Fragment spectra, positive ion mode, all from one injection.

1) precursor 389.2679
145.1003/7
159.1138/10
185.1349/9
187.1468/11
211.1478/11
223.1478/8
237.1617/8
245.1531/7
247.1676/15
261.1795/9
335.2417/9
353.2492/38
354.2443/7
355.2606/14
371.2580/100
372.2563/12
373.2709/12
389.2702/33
Ion formula C24H37O4+; adduct and structure open. Likely class: Steroids and steroid derivatives. Confidence 1.00. Observed at 280 s.
Possible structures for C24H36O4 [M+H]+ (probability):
3,12-Diketocholanic acid, CC(CCC(=O)O)C1CCC2C3CCC4CC(=O)CCC4(C)C3CC(=O)C12C 0.25
3beta-Hydroxy-11-oxo-5beta-chol-8-en-24-oic Acid, CC(CCC(=O)O)C1CCC2C3=C(C(=O)CC21C)C1(C)CCC(O)CC1CC3 0.09
3alpha-Hydroxy-15-oxo-5beta-chol-8-en-24-oic Acid, CC(CCC(=O)O)C1CC(=O)C2C3=C(CCC21C)C1(C)CCC(O)CC1CC3 0.07
none of these 0.59
Peak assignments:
m/z 389.2702 C24H37O4+ (precursor)
m/z 371.2580 C24H35O3+
m/z 247.1676 C16H23O2+
m/z 245.1531 C16H21O2+
m/z 211.1478 C16H19+
m/z 187.1468 C14H19+
m/z 145.1003 C11H13+

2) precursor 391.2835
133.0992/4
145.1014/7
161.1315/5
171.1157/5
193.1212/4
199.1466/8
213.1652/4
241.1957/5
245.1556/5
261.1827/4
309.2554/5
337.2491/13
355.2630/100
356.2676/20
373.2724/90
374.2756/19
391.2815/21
Ion formula C24H39O4+; adduct and structure open. Likely class: Steroids and steroid derivatives. Confidence 1.00. Observed at 288 s.
Peak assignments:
m/z 391.2815 C24H39O4+ (precursor)
m/z 373.2724 C24H37O3+
m/z 355.2630 C24H35O2+
m/z 309.2554 C23H33+
m/z 199.1466 C15H19+
m/z 193.1212 C12H17O2+
m/z 171.1157 C13H15+
m/z 161.1315 C12H17+
m/z 145.1014 C11H13+

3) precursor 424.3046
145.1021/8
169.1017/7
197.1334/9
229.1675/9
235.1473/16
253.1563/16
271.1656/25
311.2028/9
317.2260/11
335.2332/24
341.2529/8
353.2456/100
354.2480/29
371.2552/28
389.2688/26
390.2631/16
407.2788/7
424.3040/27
Ion C24H42NO5+, likely [M+NH4]+ of C24H38O5; structure open. Likely class: Steroids and steroid derivatives. Confidence 0.93. Observed at 307 s.
Possible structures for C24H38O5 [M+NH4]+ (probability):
7-Ketodeoxycholic acid, CC(CCC(=O)O)C1CCC2C3C(=O)CC4CC(O)CCC4(C)C3CC(O)C12C 0.30
3alpha,12beta-Dihydroxy-11-oxo-5beta-cholan-24-oic Acid, CC(CCC(=O)O)C1CCC2C3CCC4CC(O)CCC4(C)C3C(=O)C(O)C12C 0.04
none of these 0.66
Peak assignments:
m/z 424.3040 C24H42NO5+ (precursor)
m/z 407.2788 C24H39O5+
m/z 390.2631 C23H36NO4+
m/z 389.2688 C24H37O4+
m/z 371.2552 C24H35O3+
m/z 353.2456 C24H33O2+

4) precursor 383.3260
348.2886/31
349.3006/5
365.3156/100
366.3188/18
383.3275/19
Ion C22H43N2O3+, likely [M+H]+ of C22H42N2O3; structure open. Confidence 0.94. Observed at 307 s.
Peak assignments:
m/z 383.3275 C22H43N2O3+ (precursor)
m/z 365.3156 C22H41N2O2+
m/z 348.2886 C22H38NO2+

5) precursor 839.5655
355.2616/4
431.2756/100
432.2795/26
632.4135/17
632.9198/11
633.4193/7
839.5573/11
Ion formula C48H80NaO10+; adduct and structure open. Likely class: Steroids and steroid derivatives. Confidence 1.00. Observed at 313 s.
Peak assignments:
m/z 431.2756 C24H40NaO5+
m/z 355.2616 C24H35O2+

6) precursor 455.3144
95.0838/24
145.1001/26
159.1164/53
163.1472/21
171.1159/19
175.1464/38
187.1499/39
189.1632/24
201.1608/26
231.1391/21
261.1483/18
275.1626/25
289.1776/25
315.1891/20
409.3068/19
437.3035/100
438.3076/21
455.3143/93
Ion formula C29H43O4+; adduct and structure open. Confidence 1.00. Observed at 326 s.
Peak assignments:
m/z 455.3143 C29H43O4+ (precursor)
m/z 437.3035 C29H41O3+
m/z 289.1776 C18H25O3+
m/z 275.1626 C17H23O3+
m/z 261.1483 C16H21O3+
m/z 189.1632 C14H21+
m/z 171.1159 C13H15+
m/z 163.1472 C12H19+
m/z 159.1164 C12H15+
m/z 145.1001 C11H13+

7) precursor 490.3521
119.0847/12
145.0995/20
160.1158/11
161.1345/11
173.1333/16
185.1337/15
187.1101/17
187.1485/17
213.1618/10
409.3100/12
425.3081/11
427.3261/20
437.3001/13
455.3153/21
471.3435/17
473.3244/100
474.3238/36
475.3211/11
Ion formula C29H48NO5+; adduct and structure open. Confidence 0.94. Observed at 328 s.
Peak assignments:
m/z 473.3244 C29H45O5+
m/z 455.3153 C29H43O4+
m/z 409.3100 C28H41O2+
m/z 187.1485 C14H19+
m/z 119.0847 C9H11+

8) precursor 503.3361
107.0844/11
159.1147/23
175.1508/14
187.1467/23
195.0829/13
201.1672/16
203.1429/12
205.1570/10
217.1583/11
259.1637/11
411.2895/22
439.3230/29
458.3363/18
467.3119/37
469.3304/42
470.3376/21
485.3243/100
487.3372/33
Ion formula C30H47O6+; adduct and structure open. Confidence 0.98. Observed at 331 s.
Peak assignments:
m/z 485.3243 C30H45O5+
m/z 467.3119 C30H43O4+
m/z 458.3363 C29H46O4+•
m/z 411.2895 C27H39O3+
m/z 217.1583 C15H21O+
m/z 203.1429 C14H19O+
m/z 187.1467 C14H19+
m/z 107.0844 C8H11+

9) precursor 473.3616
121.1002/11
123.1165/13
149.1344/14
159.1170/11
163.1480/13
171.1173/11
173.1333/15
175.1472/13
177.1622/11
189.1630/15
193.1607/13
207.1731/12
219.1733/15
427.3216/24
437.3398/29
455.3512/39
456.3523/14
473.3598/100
Ion formula C30H49O4+; adduct and structure open. Confidence 1.00. Observed at 341 s.
Peak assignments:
m/z 473.3598 C30H49O4+ (precursor)
m/z 455.3512 C30H47O3+
m/z 437.3398 C30H45O2+
m/z 219.1733 C15H23O+
m/z 207.1731 C14H23O+
m/z 189.1630 C14H21+
m/z 175.1472 C13H19+
m/z 171.1173 C13H15+
m/z 163.1480 C12H19+
m/z 159.1170 C12H15+
m/z 123.1165 C9H15+
m/z 121.1002 C9H13+

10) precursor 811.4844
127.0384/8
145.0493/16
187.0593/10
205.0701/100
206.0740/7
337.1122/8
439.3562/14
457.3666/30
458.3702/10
Ion C43H71O14+, likely [M+H]+ of C43H70O14; structure open. Likely class: Prenol lipids. Confidence 0.92. Observed at 346 s.
Peak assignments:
m/z 457.3666 C30H49O3+
m/z 439.3562 C30H47O2+
m/z 337.1122 C13H21O10+
m/z 205.0701 C8H13O6+
m/z 187.0593 C8H11O5+
m/z 145.0493 C6H9O4+
m/z 127.0384 C6H7O3+

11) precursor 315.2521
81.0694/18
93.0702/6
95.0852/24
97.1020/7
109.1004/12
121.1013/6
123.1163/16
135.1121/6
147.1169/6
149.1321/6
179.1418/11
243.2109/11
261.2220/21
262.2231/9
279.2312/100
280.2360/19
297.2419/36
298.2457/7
Ion formula C18H35O4+; adduct and structure open. Confidence 1.00. Observed at 364 s.
Peak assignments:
m/z 297.2419 C18H33O3+
m/z 279.2312 C18H31O2+
m/z 243.2109 C18H27+
m/z 149.1321 C11H17+
m/z 147.1169 C11H15+
m/z 123.1163 C9H15+
m/z 121.1013 C9H13+
m/z 109.1004 C8H13+
m/z 95.0852 C7H11+
m/z 93.0702 C7H9+
m/z 81.0694 C6H9+

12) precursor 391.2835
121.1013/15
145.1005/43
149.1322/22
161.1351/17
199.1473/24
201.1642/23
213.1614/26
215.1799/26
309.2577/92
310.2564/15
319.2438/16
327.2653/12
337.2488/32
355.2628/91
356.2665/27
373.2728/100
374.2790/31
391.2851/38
Tentative: 12-Ketolithocholic acid (C24H38O4, [M+H]+), C1C(O)CCC2(C)C1CCC1C2CC(=O)C2(C)C(C(C)CCC(=O)O)CCC12, or a close isomer. Observed at 372 s.
Peak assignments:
m/z 391.2851 C24H39O4+ (precursor)
m/z 373.2728 C24H37O3+
m/z 355.2628 C24H35O2+
m/z 309.2577 C23H33+
m/z 199.1473 C15H19+
m/z 149.1322 C11H17+
m/z 145.1005 C11H13+
m/z 121.1013 C9H13+

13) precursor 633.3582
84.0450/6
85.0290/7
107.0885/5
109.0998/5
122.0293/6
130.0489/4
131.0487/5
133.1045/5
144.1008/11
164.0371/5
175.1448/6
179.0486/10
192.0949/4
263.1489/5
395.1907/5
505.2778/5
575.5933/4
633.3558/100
No annotation. Observed at 389 s.

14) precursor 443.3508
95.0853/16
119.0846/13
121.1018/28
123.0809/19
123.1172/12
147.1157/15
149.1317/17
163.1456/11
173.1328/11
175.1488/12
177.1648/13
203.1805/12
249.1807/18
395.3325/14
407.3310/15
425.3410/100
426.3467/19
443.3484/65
Ion formula C29H47O3+; adduct and structure open. Confidence 1.00. Observed at 398 s.
Peak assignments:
m/z 443.3484 C29H47O3+ (precursor)
m/z 425.3410 C29H45O2+
m/z 407.3310 C29H43O+
m/z 173.1328 C13H17+
m/z 149.1317 C11H17+
m/z 147.1157 C11H15+
m/z 123.1172 C9H15+
m/z 123.0809 C8H11O+
m/z 119.0846 C9H11+
m/z 95.0853 C7H11+

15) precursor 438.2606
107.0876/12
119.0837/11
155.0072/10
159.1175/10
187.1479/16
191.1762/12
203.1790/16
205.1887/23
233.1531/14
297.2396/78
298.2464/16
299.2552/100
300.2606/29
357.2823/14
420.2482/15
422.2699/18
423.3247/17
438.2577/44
Fragments are those of a lysophosphatidylethanolamine. Mass fits LPE 15:1, C20H40NO7P, as [M+H]+. Observed at 401 s.
Peak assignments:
m/z 438.2577 C20H41NO7P+ (precursor)
m/z 420.2482 C20H39NO6P+
m/z 233.1531 C15H21O2+
m/z 203.1790 C15H23+
m/z 187.1479 C14H19+

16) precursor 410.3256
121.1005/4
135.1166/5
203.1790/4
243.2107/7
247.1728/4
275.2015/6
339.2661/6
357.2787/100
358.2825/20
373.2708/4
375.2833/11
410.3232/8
Ion formula C24H44NO4+; adduct and structure open. Likely class: Steroids and steroid derivatives. Confidence 1.00. Observed at 404 s.
Possible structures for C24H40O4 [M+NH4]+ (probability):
ChenoDeoxyCholic acid, CC(CCC(=O)O)C1CCC2C3C(O)CC4CC(O)CCC4(C)C3CCC12C 0.07
Hyodeoxycholic acid, CC(CCC(=O)O)C1CCC2C3CC(O)C4CC(O)CCC4(C)C3CCC12C 0.06
none of these 0.87
Peak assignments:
m/z 410.3232 C24H44NO4+ (precursor)
m/z 357.2787 C24H37O2+
m/z 339.2661 C24H35O+
m/z 203.1790 C15H23+
m/z 135.1166 C10H15+
m/z 121.1005 C9H13+

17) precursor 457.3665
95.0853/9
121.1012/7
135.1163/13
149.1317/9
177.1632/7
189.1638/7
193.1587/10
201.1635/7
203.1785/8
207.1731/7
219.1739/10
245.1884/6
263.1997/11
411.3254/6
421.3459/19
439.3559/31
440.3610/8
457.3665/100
Ion formula C30H49O3+; adduct and structure open. Confidence 1.00. Observed at 431 s.
Peak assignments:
m/z 457.3665 C30H49O3+ (precursor)
m/z 439.3559 C30H47O2+
m/z 421.3459 C30H45O+
m/z 411.3254 C28H43O2+
m/z 263.1997 C17H27O2+
m/z 245.1884 C17H25O+
m/z 219.1739 C15H23O+
m/z 207.1731 C14H23O+
m/z 203.1785 C15H23+
m/z 201.1635 C15H21+
m/z 193.1587 C13H21O+
m/z 189.1638 C14H21+
m/z 177.1632 C13H21+
m/z 149.1317 C11H17+
m/z 135.1163 C10H15+
m/z 121.1012 C9H13+
m/z 95.0853 C7H11+

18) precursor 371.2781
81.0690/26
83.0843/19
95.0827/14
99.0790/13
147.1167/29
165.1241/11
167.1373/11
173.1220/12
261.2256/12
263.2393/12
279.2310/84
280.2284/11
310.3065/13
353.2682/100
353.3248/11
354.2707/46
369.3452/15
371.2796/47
Ion formula C21H39O5+; adduct and structure open. Confidence 0.94. Observed at 456 s.
Peak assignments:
m/z 371.2796 C21H39O5+ (precursor)
m/z 353.2682 C21H37O4+
m/z 279.2310 C18H31O2+
m/z 147.1167 C11H15+
m/z 81.0690 C6H9+

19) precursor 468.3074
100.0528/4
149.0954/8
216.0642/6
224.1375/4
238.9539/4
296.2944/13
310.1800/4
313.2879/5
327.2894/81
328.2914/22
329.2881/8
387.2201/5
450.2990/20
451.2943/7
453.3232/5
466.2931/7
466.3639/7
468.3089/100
Level 3: LPE 17:0 | C22H46NO7P | [M+H]+. Observed at 466 s.
Peak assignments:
m/z 468.3089 C22H47NO7P+ (precursor)
m/z 327.2894 C20H39O3+
m/z 296.2944 C19H38NO+
m/z 149.0954 C10H13O+

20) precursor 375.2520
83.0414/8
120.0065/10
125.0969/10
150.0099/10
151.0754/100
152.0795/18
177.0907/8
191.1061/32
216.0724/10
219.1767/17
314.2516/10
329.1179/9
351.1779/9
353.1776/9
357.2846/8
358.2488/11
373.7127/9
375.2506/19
Ion formula C23H35O4+; adduct and structure open. Confidence 0.97. Observed at 470 s.
Peak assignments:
m/z 375.2506 C23H35O4+ (precursor)
m/z 358.2488 C23H34O3+•
m/z 191.1061 C12H15O2+
m/z 177.0907 C11H13O2+
m/z 151.0754 C9H11O2+

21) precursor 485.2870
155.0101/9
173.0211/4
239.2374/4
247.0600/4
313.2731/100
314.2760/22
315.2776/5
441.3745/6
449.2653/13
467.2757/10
C22H45O9P, [M+H]+: LPG 16:0 or an isomer (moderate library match). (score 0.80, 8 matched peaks). Observed at 478 s.
Peak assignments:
m/z 449.2653 C22H42O7P+
m/z 313.2731 C19H37O3+
m/z 173.0211 C3H10O6P+
m/z 155.0101 C3H8O5P+

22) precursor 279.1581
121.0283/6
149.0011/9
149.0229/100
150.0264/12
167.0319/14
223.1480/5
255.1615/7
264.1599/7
Ion C16H23O4+, likely [M+H]+ of C16H22O4; structure open. Likely class: Benzene and substituted derivatives. Confidence 0.95. Observed at 485 s.
Possible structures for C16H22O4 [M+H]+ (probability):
Diisobutyl phthalate, CC(C)COC(=O)c1ccccc1C(=O)OCC(C)C 0.10
Dibutyl terephthalate, CCCCOC(=O)c1ccc(C(=O)OCCCC)cc1 0.04
Dibutyl phthalate, CCCCOC(=O)c1ccccc1C(=O)OCCCC 0.04
Octyl hydrogen phthalate, CCCCCCCCOC(=O)c1ccccc1C(=O)O 0.03
none of these 0.79
Peak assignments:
m/z 149.0229 C8H5O3+
m/z 121.0283 C7H5O2+

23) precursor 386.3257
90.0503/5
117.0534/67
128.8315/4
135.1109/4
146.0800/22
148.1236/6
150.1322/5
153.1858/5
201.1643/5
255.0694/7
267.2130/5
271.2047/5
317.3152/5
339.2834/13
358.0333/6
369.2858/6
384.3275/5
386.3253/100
Ion formula C22H44NO4+; adduct and structure open. Confidence 0.95. Observed at 495 s.
Peak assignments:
m/z 386.3253 C22H44NO4+ (precursor)
m/z 146.0800 C6H12NO3+
m/z 117.0534 C5H9O3+

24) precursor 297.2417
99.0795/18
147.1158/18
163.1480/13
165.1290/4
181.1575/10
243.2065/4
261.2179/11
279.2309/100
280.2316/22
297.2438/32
Ion C18H33O3+, likely [M+H]+ of C18H32O3; structure open. Confidence 0.94. Observed at 496 s.
Peak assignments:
m/z 297.2438 C18H33O3+ (precursor)
m/z 279.2309 C18H31O2+
m/z 181.1575 C12H21O+
m/z 163.1480 C12H19+
m/z 147.1158 C11H15+
m/z 99.0795 C6H11O+

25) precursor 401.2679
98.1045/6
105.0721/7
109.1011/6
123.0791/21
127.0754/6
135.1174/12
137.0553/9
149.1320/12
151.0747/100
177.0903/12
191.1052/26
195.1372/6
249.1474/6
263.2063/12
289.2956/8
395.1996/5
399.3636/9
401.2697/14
Ion formula C25H37O4+; adduct and structure open. Confidence 0.98. Observed at 498 s.
Possible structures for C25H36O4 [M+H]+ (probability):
11'-carboxy-gamma-tocotrienol, CC(=CCCC1(C)CCc2cc(O)c(C)c(C)c2O1)CCC=C(C)CCC(=O)O 0.20
CCOC(=O)C(=CCCC(C)=CCc1cc(OC)ccc1OC)CCC=C(C)C 0.05
none of these 0.75
Peak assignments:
m/z 401.2697 C25H37O4+ (precursor)
m/z 249.1474 C15H21O3+
m/z 195.1372 C12H19O2+
m/z 191.1052 C12H15O2+
m/z 177.0903 C11H13O2+
m/z 151.0747 C9H11O2+
m/z 149.1320 C11H17+
m/z 127.0754 C7H11O2+
m/z 123.0791 C8H11O+
m/z 109.1011 C8H13+

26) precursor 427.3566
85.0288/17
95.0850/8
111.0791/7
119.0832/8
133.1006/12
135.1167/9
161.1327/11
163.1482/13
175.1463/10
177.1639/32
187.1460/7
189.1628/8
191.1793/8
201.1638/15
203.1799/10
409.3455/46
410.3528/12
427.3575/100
Ion formula C29H47O2+; adduct and structure open. Confidence 1.00. Observed at 501 s.
Peak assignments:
m/z 427.3575 C29H47O2+ (precursor)
m/z 410.3528 C29H46O+•
m/z 409.3455 C29H45O+
m/z 201.1638 C15H21+
m/z 191.1793 C14H23+
m/z 189.1628 C14H21+
m/z 177.1639 C13H21+
m/z 163.1482 C12H19+
m/z 161.1327 C12H17+
m/z 135.1167 C10H15+
m/z 133.1006 C10H13+
m/z 95.0850 C7H11+
m/z 85.0288 C4H5O2+

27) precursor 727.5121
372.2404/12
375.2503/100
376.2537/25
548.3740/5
Ion formula C42H72NaO8+; adduct and structure open. Confidence 0.96. Observed at 507 s.

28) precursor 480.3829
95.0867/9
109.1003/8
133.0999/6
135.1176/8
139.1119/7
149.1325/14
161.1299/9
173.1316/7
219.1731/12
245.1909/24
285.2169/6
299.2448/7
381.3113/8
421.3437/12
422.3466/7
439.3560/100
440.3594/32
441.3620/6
Ion formula C32H50NO2+; adduct and structure open. This ion alone may not settle the call. Confidence 0.95. Observed at 528 s.
Peak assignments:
m/z 439.3560 C30H47O2+
m/z 421.3437 C30H45O+
m/z 219.1731 C15H23O+
m/z 173.1316 C13H17+
m/z 149.1325 C11H17+
m/z 139.1119 C9H15O+
m/z 133.0999 C10H13+
m/z 109.1003 C8H13+

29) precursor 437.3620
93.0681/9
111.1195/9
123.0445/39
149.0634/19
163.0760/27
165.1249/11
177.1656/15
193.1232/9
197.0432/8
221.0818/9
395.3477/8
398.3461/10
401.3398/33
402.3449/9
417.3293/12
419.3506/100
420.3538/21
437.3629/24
Ion formula C27H49O4+; adduct and structure open. Confidence 0.96. Observed at 535 s.
Peak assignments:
m/z 437.3629 C27H49O4+ (precursor)
m/z 419.3506 C27H47O3+
m/z 401.3398 C27H45O2+
m/z 123.0445 C7H7O2+

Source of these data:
Sample origin: Mus musculus
MS platform: maXis
Health: autism spectrum disorder model
Dataset: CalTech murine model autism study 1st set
